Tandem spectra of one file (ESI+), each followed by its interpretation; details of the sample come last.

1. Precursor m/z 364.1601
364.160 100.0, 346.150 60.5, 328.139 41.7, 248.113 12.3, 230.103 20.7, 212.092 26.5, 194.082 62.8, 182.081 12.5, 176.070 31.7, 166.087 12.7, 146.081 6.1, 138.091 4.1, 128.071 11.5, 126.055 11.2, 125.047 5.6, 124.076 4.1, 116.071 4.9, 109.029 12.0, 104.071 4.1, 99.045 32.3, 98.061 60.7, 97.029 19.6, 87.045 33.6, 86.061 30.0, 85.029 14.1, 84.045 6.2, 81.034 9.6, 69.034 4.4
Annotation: Ion formula C15H26NO9+; adduct and structure open. Collision energy 27.5.

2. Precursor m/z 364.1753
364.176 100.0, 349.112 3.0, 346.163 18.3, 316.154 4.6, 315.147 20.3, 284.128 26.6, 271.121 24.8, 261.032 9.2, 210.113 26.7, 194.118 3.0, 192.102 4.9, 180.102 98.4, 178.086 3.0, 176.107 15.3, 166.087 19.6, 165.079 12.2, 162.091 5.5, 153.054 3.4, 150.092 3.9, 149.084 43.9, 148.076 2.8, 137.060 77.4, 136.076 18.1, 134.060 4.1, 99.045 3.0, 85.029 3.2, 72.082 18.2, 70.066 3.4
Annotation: Fragments: 210.113 C11H16NO3+, 180.102 C10H14NO2+, 137.060 C8H9O2+. Ion formula probably C19H26NO6+. Collision energy 27.5.

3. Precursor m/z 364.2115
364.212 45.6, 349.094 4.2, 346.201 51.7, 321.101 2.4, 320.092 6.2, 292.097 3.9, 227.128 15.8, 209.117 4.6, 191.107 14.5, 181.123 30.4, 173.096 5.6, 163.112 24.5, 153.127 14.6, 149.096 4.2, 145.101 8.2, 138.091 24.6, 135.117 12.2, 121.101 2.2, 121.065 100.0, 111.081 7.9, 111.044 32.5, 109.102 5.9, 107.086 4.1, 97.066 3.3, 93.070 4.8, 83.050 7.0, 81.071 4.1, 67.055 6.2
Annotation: Fragments: 346.201 C20H28NO4+, 181.123 C11H17O2+, 121.065 C8H9O+, 111.044 C6H7O2+. Likely formula C20H29NO5 ([M+H]+, ion C20H30NO5+). Collision energy 27.5.

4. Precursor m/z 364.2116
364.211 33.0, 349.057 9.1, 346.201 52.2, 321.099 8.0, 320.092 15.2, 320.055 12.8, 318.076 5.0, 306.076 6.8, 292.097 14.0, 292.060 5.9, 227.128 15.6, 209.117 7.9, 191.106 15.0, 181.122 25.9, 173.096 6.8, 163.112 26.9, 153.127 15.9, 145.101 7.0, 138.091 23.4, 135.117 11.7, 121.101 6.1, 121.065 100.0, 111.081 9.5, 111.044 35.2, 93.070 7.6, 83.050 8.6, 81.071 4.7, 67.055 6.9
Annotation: Assigned ions: 346.201 C20H28NO4+, 121.065 C8H9O+, 111.044 C6H7O2+. Likely formula C20H29NO5 ([M+H]+, ion C20H30NO5+). Collision energy 27.5.

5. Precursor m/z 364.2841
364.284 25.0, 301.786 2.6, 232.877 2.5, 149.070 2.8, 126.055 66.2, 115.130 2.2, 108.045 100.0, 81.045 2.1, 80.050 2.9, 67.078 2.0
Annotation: Fragment formulas: 126.055 C6H8NO2+, 108.045 C6H6NO+. Likely formula C22H37NO3 ([M+H]+, ion C22H38NO3+). Collision energy 27.5.

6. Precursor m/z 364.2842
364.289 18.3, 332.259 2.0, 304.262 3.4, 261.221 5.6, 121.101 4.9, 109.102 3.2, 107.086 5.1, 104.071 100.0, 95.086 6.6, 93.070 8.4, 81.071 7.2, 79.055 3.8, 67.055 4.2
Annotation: Assigned ions: 104.071 C4H10NO2+, 93.070 C7H9+, 81.071 C6H9+. Ion formula C22H38NO3+; adduct and structure open. Collision energy 27.5.

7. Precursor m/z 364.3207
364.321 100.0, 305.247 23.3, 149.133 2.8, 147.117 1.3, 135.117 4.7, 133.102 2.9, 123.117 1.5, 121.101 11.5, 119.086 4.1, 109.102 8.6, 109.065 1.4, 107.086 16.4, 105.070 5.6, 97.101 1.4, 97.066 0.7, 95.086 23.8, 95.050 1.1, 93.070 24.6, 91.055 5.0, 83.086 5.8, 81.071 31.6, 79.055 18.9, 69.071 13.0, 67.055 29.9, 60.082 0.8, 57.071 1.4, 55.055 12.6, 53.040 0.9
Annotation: Fragment formulas: 305.247 C20H33O2+, 95.086 C7H11+, 93.070 C7H9+, 81.071 C6H9+, 79.055 C6H7+, 67.055 C5H7+. Likely formula C23H42NO2 ([M]+, ion C23H42NO2+). Likely class: Organonitrogen compounds. Collision energy 27.5.

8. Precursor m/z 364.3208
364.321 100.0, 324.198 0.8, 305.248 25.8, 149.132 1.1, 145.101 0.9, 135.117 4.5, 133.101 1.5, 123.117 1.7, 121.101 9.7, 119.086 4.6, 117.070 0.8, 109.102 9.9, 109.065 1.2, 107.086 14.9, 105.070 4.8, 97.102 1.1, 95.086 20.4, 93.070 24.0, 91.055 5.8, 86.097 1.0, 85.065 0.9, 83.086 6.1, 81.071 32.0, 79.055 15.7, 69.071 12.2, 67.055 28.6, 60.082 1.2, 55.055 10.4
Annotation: Fragment formulas: 305.248 C20H33O2+, 81.071 C6H9+, 67.055 C5H7+. Likely formula C23H42NO2 ([M]+, ion C23H42NO2+). Collision energy 27.5.

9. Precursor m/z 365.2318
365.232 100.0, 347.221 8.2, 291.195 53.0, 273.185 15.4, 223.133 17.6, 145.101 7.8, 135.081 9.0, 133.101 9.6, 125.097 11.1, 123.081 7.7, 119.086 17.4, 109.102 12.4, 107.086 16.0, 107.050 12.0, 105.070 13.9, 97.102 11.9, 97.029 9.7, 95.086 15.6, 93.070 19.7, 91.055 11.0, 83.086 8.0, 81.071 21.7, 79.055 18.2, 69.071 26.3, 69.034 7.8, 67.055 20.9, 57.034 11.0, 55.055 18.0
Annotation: Main product ions: 291.195 C18H27O3+, 93.070 C7H9+, 81.071 C6H9+, 79.055 C6H7+, 69.071 C5H9+, 67.055 C5H7+. Ion formula C21H33O5+; adduct and structure open. Collision energy 27.5.

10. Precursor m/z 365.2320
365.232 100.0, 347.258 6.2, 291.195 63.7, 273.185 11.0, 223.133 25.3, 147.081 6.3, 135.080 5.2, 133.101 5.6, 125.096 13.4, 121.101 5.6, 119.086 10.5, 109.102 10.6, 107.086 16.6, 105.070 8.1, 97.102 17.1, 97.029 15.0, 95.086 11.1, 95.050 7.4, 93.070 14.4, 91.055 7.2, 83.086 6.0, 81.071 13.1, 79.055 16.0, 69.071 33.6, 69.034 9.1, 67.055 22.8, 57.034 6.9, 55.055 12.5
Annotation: Peaks explained: 291.195 C18H27O3+, 69.071 C5H9+. Ion formula C21H33O5+; adduct and structure open. Collision energy 27.5.

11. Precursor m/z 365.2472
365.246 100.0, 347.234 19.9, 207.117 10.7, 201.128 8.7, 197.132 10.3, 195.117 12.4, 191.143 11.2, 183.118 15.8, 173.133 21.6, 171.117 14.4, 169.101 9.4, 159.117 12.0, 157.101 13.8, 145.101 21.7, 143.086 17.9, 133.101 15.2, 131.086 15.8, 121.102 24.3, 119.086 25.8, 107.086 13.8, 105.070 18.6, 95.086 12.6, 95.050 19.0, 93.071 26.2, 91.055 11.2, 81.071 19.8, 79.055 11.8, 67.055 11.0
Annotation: Fragment formulas: 121.102 C9H13+, 119.086 C9H11+, 93.071 C7H9+. Ion formula C25H33O2+; adduct and structure open. Collision energy 27.5.

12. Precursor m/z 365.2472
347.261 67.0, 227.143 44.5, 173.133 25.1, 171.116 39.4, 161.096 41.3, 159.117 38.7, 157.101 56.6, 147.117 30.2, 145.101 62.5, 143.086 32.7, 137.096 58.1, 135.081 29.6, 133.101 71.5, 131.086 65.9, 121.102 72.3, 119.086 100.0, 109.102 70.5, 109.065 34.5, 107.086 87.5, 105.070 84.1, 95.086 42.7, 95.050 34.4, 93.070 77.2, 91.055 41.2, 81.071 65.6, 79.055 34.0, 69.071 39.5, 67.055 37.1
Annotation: Peaks explained: 119.086 C9H11+, 107.086 C8H11+, 105.070 C8H9+, 93.070 C7H9+. Ion formula C25H33O2+; adduct and structure open. Collision energy 27.5.

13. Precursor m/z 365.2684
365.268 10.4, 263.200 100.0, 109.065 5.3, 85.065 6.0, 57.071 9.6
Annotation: Ion formula C22H37O4+; adduct and structure open. Collision energy 27.5.

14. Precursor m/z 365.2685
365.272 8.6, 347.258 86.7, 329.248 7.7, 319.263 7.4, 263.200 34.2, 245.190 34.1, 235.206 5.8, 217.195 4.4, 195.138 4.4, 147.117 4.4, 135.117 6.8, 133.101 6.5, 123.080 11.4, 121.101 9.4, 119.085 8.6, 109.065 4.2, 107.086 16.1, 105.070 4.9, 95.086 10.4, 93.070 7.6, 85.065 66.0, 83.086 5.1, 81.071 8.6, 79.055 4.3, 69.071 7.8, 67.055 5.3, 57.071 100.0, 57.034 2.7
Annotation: Fragment formulas: 347.258 C22H35O3+, 57.071 C4H9+. Ion formula C22H37O4+; adduct and structure open. Collision energy 27.5.

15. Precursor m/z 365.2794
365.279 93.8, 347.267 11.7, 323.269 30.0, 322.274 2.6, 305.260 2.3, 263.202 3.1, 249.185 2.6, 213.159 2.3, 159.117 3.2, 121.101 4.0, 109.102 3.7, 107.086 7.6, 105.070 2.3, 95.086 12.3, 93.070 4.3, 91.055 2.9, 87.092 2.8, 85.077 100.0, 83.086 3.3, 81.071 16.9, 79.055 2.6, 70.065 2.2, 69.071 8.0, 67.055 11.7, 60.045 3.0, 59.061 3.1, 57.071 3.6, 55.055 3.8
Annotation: Assigned ions: 323.269 C19H35N2O2+, 95.086 C7H11+, 85.077 C4H9N2+, 81.071 C6H9+, 69.071 C5H9+, 67.055 C5H7+. Ion formula C21H37N2O3+; adduct and structure open. Collision energy 27.5.

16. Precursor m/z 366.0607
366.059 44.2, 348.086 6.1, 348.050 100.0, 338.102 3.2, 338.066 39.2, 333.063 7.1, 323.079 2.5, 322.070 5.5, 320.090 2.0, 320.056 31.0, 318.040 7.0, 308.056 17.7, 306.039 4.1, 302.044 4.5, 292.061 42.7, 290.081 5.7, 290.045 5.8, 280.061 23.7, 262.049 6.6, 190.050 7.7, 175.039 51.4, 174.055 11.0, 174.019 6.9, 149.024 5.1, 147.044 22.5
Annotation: Peaks explained: 348.050 C19H10NO6+, 338.066 C18H12NO6+, 292.061 C17H10NO4+, 175.039 C10H7O3+. Likely formula C19H11NO7 ([M+H]+, ion C19H12NO7+). Collision energy 27.5.

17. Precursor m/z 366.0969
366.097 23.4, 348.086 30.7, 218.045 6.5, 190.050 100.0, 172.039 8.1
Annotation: Main product ions: 348.086 C20H14NO5+, 218.045 C11H8NO4+, 190.050 C10H8NO3+, 172.039 C10H6NO2+. Ion formula probably C20H16NO6+. Collision energy 27.5.
Chance of each structure for C20H15NO6 [M+H]+: NC1=C(C2CCC(=O)c3c(O)ccc(O)c32)C(=O)c2c(O)cccc2C1=O, p=0.10; other, p=0.90

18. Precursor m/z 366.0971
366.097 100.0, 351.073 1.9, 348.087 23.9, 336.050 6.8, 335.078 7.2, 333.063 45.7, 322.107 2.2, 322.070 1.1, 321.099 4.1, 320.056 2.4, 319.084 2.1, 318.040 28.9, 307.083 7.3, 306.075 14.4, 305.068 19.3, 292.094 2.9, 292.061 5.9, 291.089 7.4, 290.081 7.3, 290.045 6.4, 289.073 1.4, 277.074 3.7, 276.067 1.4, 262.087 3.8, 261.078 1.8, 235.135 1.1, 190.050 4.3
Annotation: Main product ions: 348.087 C20H14NO5+, 336.050 C18H10NO6+, 306.075 C18H12NO4+, 290.081 C18H12NO3+. Likely formula C20H15NO6 ([M+H]+, ion C20H16NO6+). Collision energy 27.5.

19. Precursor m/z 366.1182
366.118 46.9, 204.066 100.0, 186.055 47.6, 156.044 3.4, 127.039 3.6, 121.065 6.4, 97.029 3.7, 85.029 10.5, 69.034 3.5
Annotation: Peaks explained: 204.066 C11H10NO3+, 186.055 C11H8NO2+, 121.065 C8H9O+, 85.029 C4H5O2+. Ion formula probably C17H20NO8+. Collision energy 27.5.

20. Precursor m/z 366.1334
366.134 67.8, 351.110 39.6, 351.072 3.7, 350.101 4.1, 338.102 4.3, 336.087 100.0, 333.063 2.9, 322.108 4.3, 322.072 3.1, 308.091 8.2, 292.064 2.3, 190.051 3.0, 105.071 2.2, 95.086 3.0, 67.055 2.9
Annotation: Ion formula C21H20NO5+; adduct and structure open. Collision energy 27.5.

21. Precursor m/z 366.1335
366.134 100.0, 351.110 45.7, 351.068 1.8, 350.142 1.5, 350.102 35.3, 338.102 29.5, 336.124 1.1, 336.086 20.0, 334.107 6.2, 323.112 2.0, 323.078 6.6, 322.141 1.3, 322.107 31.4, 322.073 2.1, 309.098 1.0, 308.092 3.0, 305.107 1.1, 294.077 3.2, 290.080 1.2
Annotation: Assigned ions: 350.102 C20H16NO5+, 338.102 C19H16NO5+, 336.086 C19H14NO5+, 322.107 C19H16NO4+. Ion formula C21H20NO5+; adduct and structure open. Collision energy 27.5.

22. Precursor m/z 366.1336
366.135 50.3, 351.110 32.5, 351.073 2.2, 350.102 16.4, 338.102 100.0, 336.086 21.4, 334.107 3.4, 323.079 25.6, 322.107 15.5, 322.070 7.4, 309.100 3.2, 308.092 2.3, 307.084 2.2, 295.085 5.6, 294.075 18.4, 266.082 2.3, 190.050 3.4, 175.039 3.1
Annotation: Assigned ions: 350.102 C20H16NO5+, 338.102 C19H16NO5+, 336.086 C19H14NO5+, 322.107 C19H16NO4+, 322.070 C18H12NO5+, 294.075 C17H12NO4+. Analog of Oxypalmatine (COc1cc2c(cc1OC)-c1cc3ccc(OC)c(OC)c3c(=O)n1CC2); mass difference -2.0157, -H2. 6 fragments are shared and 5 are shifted. So [M+H]+ of C21H19NO5. Treat the relationship as a lead only. Collision energy 27.5.

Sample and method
Organism listed for the study: Coptis chinensis
Mass spectrometer: Q Exactive
Data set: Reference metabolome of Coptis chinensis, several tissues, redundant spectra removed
